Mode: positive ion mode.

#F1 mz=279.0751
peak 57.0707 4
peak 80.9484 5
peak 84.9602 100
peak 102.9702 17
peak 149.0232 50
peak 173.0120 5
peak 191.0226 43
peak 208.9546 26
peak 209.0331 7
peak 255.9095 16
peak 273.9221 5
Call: Unassigned. Retention 1.0 min.

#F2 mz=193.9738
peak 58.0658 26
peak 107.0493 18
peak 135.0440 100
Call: Unassigned. Retention 0.5 min.

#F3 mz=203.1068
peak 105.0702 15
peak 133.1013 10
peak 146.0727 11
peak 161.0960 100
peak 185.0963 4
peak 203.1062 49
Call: Ion formula C13H15O2+; adduct and structure open. (p = 1.00). Retention 0.0 min.
Annotated peaks: 105.0702 C8H9+; 133.1013 C10H13+; 146.0727 C10H10O+•; 161.0960 C11H13O+; 185.0963 C13H13O+; 203.1062 precursor

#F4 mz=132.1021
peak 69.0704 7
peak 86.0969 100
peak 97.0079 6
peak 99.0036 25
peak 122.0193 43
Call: Likely formula C6H13NO2 ([M+H]+, ion C6H14NO2+). Likely class: Carboxylic acids and derivatives. (p = 0.98). Retention 0.7 min.
Annotated peaks: 69.0704 C5H9+; 86.0969 C5H12N+
Structure candidates for C6H13NO2 [M+H]+, most likely first: Leucine, CC(C)CC(N)C(=O)O (0.30); Isoleucine, CCC(C)C(N)C(=O)O (0.13); Norleucine, CCCCC(N)C(=O)O (0.03); something else (0.54)

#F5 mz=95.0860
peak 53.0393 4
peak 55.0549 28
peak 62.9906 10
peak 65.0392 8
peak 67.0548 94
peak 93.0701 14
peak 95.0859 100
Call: Ion formula C7H11+; adduct and structure open. (p = 1.00). Retention 0.0 min.
Annotated peaks: 53.0393 C4H5+; 55.0549 C4H7+; 65.0392 C5H5+; 67.0548 C5H7+; 95.0859 precursor
Structure candidates for C7H12O [M+H-H2O]+, most likely first: 2E,4Z-Heptadien-1-ol, CCC=CC=CCO (0.13); something else (0.87)

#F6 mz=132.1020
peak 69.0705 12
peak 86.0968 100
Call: Likely formula C6H13NO2 ([M+H]+, ion C6H14NO2+). Likely class: Carboxylic acids and derivatives. (p = 0.99). Retention 0.2 min.
Annotated peaks: 69.0705 C5H9+; 86.0968 C5H12N+
Structure candidates for C6H13NO2 [M+H]+, most likely first: Leucine, CC(C)CC(N)C(=O)O (0.27); Isoleucine, CCC(C)C(N)C(=O)O (0.07); Norleucine, CCCCC(N)C(=O)O (0.03); something else (0.63)

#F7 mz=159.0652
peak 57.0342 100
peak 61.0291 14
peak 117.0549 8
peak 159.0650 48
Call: Ion formula C7H11O4+; adduct and structure open. (p = 1.00). Retention 0.0 min.
Annotated peaks: 57.0342 C3H5O+; 61.0291 C2H5O2+; 117.0549 C5H9O3+; 159.0650 precursor
Structure candidates, most likely first: (3-acetyloxy-2-hydroxypropyl) acetate, CC(=O)OCC(O)COC(C)=O as [M+H-H2O]+ (0.12); Glyceryl diacetate, CC(=O)OCC(CO)OC(C)=O as [M+H-H2O]+ (0.11); 2-acetyloxyprop-1-enyl acetate, CC(=O)OC=C(C)OC(C)=O as [M+H]+ (0.04); something else (0.73)

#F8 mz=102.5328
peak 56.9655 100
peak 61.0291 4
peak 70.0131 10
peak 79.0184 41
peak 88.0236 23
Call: Not annotated. Retention 1.1 min.

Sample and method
Acquired on: Q Exactive Plus
Study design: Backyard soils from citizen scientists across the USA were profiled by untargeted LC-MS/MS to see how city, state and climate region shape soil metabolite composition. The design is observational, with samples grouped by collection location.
Setting: city: McLoud
Extract: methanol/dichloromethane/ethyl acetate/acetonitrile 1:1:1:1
Material: backyard soil
Method: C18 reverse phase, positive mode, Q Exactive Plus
State: OK
Data set: Universtiy of Oklahoma USA soils 2019
Keywords: soil, citizen science
